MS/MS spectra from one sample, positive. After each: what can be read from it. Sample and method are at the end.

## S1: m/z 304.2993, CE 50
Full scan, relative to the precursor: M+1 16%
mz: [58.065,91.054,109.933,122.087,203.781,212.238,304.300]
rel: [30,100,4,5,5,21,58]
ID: [M]+ of C21H38N: Benzododecinium, CCCCCCCCCCCC[N+](C)(C)Cc1ccccc1, or an isomer much like it. Estimated probability 0.97. tR 9.7 min.
Possible structures for C21H38N [M]+ (probability): Benzododecinium, CCCCCCCCCCCC[N+](C)(C)Cc1ccccc1, p=97%; something else, p=3%

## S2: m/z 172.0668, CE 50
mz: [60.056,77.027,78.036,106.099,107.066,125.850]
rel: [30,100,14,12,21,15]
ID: Not annotated. tR 9.6 min.

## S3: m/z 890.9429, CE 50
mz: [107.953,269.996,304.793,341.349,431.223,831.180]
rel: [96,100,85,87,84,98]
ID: No annotation. tR 9.6 min.

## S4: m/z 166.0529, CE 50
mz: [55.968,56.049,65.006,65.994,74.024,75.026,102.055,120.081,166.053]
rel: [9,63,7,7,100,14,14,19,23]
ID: Methionine sulfoxide, C5H11NO3S, [M+H]+, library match (level 2). SMILES CS(=O)CCC(N)C(=O)O. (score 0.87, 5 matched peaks). tR 9.6 min.

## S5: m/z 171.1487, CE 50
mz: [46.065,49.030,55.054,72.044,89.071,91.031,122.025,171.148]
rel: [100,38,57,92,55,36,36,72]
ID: Ion C9H19N2O+, likely [M+H]+ of C9H18N2O; structure open. Class: Organic carbonic acids and derivatives. Estimated probability 0.96. tR 9.7 min.
Possible structures for C9H18N2O [M+H]+ (probability): 3-Cyclohexyl-1,1-dimethylurea, CN(C)C(=O)NC1CCCCC1, p=30%; something else, p=70%

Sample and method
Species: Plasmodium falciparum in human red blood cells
MS platform: Thermo Orbitrap Exploris 240
This injection: material: red blood cells; health: infected; strain: PfD7-GFP; time: 8 h; dose: 41 µM; chromatography: HILIC; Atlantis Premier BEH Z-HILIC (100 x 2.1mm, 1.7um)
Study: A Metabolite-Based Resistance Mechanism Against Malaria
